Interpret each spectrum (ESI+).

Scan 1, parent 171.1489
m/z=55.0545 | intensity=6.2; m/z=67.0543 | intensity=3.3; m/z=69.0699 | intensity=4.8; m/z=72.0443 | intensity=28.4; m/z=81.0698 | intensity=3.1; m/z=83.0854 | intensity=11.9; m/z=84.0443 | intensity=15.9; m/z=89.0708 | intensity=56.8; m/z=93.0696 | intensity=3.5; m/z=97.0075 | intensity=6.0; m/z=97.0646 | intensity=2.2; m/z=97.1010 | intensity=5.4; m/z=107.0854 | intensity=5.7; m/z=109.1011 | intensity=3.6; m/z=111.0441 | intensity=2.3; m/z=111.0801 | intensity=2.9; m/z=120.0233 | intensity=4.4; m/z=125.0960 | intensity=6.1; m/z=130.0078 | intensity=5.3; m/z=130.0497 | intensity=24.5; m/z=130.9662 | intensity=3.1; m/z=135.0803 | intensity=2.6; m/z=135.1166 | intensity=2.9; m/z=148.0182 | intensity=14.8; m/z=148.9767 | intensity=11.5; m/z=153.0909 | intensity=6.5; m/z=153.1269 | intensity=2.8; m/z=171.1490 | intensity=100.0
Likely formula C9H18N2O ([M+H]+, ion C9H19N2O+). Elutes at 4.8 min.
Peaks:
55.0545: C4H7+
67.0543: C5H7+
69.0699: C5H9+
72.0443: C3H6NO+ (loss of C6H13N)
81.0698: C6H9+ (loss of C3H10N2O)
83.0854: C6H11+ (loss of C3H8N2O)
84.0443: C4H6NO+ (loss of C5H13N)
89.0708: C3H9N2O+ (loss of C6H10)
93.0696: C7H9+ (loss of C2H10N2O)
97.1010: C7H13+ (loss of C2H6N2O)
107.0854: C8H11+ (loss of CH8N2O)
109.1011: C8H13+ (loss of CH6N2O)
111.0801: C7H11O+ (loss of C2H8N2)
125.0960: C8H13O+ (loss of CH6N2)
171.1490: C9H19N2O+ (precursor)
Chance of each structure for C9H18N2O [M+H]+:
3-Cyclohexyl-1,1-dimethylurea, CN(C)C(=O)NC1CCCCC1 14%
none of these 86%

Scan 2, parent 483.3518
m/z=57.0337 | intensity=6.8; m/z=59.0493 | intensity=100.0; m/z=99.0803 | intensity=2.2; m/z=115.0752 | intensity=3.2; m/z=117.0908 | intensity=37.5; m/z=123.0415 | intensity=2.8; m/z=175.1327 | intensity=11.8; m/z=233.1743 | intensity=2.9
[M+H]+, C24H50O9, CC(O)COC(C)COC(C)COC(C)COC(C)COC(C)COC(C)COC(C)CO, PPG (8) [level 2]. (Organic oxygen compounds > Organooxygen compounds). Elutes at 4.9 min.
Peaks:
57.0337: C3H5O+
59.0493: C3H7O+
99.0803: C6H11O+
115.0752: C6H11O2+
117.0908: C6H13O2+
175.1327: C9H19O3+
233.1743: C12H25O4+

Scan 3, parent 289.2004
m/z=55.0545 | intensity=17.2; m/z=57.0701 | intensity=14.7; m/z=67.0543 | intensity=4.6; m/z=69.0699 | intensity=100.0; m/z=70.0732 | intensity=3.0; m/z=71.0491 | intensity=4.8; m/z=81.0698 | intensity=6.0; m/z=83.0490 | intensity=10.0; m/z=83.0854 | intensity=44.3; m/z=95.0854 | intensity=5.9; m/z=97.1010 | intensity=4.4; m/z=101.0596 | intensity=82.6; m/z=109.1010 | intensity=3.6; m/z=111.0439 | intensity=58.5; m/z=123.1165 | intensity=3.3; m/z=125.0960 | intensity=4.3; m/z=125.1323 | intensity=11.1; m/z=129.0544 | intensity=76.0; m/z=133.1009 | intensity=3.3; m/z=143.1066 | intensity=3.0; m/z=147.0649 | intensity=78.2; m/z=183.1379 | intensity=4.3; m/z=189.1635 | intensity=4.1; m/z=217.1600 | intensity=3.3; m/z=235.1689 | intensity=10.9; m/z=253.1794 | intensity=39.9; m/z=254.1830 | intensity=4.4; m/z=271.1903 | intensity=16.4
Likely formula C15H28O5 ([M+H]+, ion C15H29O5+). Elutes at 4.8 min.
Peaks:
55.0545: C4H7+
57.0701: C4H9+
67.0543: C5H7+
69.0699: C5H9+
71.0491: C4H7O+
81.0698: C6H9+
83.0490: C5H7O+
83.0854: C6H11+
95.0854: C7H11+
97.1010: C7H13+
101.0596: C5H9O2+
111.0439: C6H7O2+
125.0960: C8H13O+
125.1323: C9H17+
129.0544: C6H9O3+
147.0649: C6H11O4+
183.1379: C11H19O2+
189.1635: C14H21+
235.1689: C15H23O2+ (loss of 3 H2O)
253.1794: C15H25O3+ (loss of 2 H2O)
271.1903: C15H27O4+ (loss of H2O)
Chance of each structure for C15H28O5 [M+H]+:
6-(9-hydroxynonoxy)-6-oxohexanoic acid, O=C(O)CCCCC(=O)OCCCCCCCCCO 25%
none of these 75%

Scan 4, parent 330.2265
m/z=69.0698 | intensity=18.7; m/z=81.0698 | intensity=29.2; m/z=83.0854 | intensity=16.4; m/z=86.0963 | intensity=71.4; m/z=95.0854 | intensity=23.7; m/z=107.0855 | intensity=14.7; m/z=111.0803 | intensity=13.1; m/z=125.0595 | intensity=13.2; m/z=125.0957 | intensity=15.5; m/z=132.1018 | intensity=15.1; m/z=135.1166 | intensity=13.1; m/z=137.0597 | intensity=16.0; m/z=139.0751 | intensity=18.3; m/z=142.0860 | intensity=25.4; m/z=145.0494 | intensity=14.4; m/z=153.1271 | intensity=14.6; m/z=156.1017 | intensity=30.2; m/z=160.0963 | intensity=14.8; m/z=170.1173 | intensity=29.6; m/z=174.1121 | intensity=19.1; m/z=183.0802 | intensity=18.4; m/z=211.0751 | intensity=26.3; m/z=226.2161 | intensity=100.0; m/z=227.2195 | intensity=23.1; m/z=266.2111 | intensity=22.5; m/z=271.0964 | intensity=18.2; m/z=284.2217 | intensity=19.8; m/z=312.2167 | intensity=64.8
Likely formula C17H31NO5 ([M+H]+, ion C17H32NO5+). Elutes at 4.8 min.
Peaks:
69.0698: C5H9+
81.0698: C6H9+
83.0854: C6H11+
86.0963: C5H12N+
95.0854: C7H11+
107.0855: C8H11+
111.0803: C7H11O+
125.0595: C7H9O2+
125.0957: C8H13O+
132.1018: C6H14NO2+
135.1166: C10H15+
137.0597: C8H9O2+
139.0751: C8H11O2+
142.0860: C7H12NO2+
145.0494: C6H9O4+
153.1271: C10H17O+
156.1017: C8H14NO2+
160.0963: C7H14NO3+
170.1173: C9H16NO2+
174.1121: C8H16NO3+
226.2161: C14H28NO+
266.2111: C16H28NO2+ (loss of CH2O2 + H2O)
284.2217: C16H30NO3+ (loss of CH2O2)
312.2167: C17H30NO4+ (loss of H2O)

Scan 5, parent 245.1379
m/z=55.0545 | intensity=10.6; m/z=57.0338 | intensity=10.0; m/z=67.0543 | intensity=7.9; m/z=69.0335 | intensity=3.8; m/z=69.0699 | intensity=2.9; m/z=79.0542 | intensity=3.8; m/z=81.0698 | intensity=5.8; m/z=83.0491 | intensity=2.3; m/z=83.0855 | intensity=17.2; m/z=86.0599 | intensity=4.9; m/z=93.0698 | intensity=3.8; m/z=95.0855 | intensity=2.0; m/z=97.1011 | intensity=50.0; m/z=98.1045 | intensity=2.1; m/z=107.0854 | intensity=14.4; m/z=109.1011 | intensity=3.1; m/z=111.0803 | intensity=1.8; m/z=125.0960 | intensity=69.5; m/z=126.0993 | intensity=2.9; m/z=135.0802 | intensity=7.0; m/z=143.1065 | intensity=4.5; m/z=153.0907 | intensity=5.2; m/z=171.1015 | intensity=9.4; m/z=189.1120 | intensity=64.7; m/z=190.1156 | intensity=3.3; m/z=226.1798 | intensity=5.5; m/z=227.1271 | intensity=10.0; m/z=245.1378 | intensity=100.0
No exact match. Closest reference: Diethyl 2-methyl-3-oxosuccinate, CCOC(=O)C(=O)C(C)C(=O)OCC ([M+H]+ 203.0914), shifted by +42.0470 (+C3H6). Likely C12H20O5, observed as [M+H]+. Treat the relationship as a lead only. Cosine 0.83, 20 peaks. Elutes at 4.9 min.
Peaks:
55.0545: C4H7+
57.0338: C3H5O+
67.0543: C5H7+
69.0335: C4H5O+
69.0699: C5H9+
79.0542: C6H7+
81.0698: C6H9+
83.0855: C6H11+
93.0698: C7H9+
97.1011: C7H13+
107.0854: C8H11+
109.1011: C8H13+
111.0803: C7H11O+
125.0960: C8H13O+
135.0802: C9H11O+
153.0907: C9H13O2+ (loss of C3H8O3)
171.1015: C9H15O3+ (loss of C3H6O2)
189.1120: C9H17O4+ (loss of C3H4O)
245.1378: C12H21O5+ (precursor)

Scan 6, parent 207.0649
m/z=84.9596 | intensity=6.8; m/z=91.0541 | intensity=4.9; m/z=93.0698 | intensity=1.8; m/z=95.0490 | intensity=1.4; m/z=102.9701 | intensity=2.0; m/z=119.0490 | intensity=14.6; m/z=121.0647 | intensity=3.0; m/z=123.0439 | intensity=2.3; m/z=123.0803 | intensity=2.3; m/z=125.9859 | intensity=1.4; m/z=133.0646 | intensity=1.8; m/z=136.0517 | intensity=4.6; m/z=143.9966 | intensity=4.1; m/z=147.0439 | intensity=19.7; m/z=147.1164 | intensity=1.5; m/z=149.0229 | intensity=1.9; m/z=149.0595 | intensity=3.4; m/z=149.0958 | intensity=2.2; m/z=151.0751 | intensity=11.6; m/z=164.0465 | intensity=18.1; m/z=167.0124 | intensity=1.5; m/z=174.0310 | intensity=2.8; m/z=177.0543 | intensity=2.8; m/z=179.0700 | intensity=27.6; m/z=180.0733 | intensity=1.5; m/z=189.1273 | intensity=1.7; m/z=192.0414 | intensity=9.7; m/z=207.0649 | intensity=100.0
Likely formula C11H10O4 ([M+H]+, ion C11H11O4+). Elutes at 4.8 min.
Peaks:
91.0541: C7H7+
93.0698: C7H9+
95.0490: C6H7O+
119.0490: C8H7O+ (loss of C3H4O3)
121.0647: C8H9O+ (loss of C3H2O3)
123.0439: C7H7O2+ (loss of C4H4O2)
123.0803: C8H11O+ (loss of C3O3)
133.0646: C9H9O+ (loss of C2H2O3)
136.0517: C8H8O2+•
147.0439: C9H7O2+ (loss of C2H4O2)
149.0229: C8H5O3+ (loss of C3H6O)
149.0595: C9H9O2+ (loss of C2H2O2)
151.0751: C9H11O2+ (loss of C2O2)
164.0465: C9H8O3+•
174.0310: C10H6O3+•
177.0543: C10H9O3+ (loss of CH2O)
179.0700: C10H11O3+ (loss of CO)
192.0414: C10H8O4+•
207.0649: C11H11O4+ (precursor)

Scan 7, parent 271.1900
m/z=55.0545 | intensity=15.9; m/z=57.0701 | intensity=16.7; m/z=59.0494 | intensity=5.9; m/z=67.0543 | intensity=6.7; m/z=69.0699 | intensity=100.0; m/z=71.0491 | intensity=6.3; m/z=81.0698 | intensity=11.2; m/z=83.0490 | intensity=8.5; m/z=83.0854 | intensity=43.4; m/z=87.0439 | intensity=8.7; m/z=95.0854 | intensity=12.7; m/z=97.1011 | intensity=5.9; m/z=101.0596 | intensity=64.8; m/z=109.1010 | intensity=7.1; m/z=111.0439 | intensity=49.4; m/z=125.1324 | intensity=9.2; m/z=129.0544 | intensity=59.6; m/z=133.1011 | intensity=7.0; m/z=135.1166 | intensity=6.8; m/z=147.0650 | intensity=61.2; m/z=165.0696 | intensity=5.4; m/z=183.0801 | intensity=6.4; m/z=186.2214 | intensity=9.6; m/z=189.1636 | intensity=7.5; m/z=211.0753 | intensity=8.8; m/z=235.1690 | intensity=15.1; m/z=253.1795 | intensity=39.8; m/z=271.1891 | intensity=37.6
Composition C15H27O4+; not identified further. Elutes at 4.8 min.
Peaks:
55.0545: C4H7+
57.0701: C4H9+
59.0494: C3H7O+
67.0543: C5H7+
69.0699: C5H9+
71.0491: C4H7O+
81.0698: C6H9+
83.0490: C5H7O+
83.0854: C6H11+
87.0439: C4H7O2+
95.0854: C7H11+
97.1011: C7H13+
101.0596: C5H9O2+
109.1010: C8H13+
111.0439: C6H7O2+
125.1324: C9H17+
129.0544: C6H9O3+
133.1011: C10H13+
135.1166: C10H15+
147.0650: C6H11O4+
189.1636: C14H21+ (loss of CH6O4)
235.1690: C15H23O2+ (loss of 2 H2O)
253.1795: C15H25O3+ (loss of H2O)
271.1891: C15H27O4+ (precursor)

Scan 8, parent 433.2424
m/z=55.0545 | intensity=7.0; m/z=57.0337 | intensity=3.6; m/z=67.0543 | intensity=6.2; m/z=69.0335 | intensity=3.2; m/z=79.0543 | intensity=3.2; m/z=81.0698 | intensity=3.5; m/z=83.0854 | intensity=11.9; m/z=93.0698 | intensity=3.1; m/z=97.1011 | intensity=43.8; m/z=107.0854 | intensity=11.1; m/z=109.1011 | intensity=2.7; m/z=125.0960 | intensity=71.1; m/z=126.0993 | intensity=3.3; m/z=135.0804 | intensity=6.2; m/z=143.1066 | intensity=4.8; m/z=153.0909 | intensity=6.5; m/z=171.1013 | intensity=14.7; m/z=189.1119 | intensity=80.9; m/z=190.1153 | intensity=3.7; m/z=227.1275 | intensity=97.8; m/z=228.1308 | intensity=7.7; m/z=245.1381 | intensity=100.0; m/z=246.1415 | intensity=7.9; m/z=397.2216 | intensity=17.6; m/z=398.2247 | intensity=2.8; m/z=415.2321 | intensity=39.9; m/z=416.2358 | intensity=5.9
Best ion formula, uncertain: C21H37O9+. Elutes at 4.8 min.
Peaks:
55.0545: C4H7+
67.0543: C5H7+
83.0854: C6H11+
97.1011: C7H13+
107.0854: C8H11+
125.0960: C8H13O+
135.0804: C9H11O+
143.1066: C8H15O2+
153.0909: C9H13O2+
171.1013: C9H15O3+
189.1119: C9H17O4+
227.1275: C12H19O4+
245.1381: C12H21O5+
397.2216: C21H33O7+ (loss of 2 H2O)
415.2321: C21H35O8+ (loss of H2O)

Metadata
Source given for the study: built environment
Acquired on: Q Exactive
Preparation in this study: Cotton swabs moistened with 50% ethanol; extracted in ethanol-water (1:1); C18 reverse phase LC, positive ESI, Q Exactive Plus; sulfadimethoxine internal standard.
Run details: material: metal surface swab; extract: 50% ethanol; method: C18 positive ESI Q Exactive Plus; setting: research building; surface location: stair_handrail
Dataset: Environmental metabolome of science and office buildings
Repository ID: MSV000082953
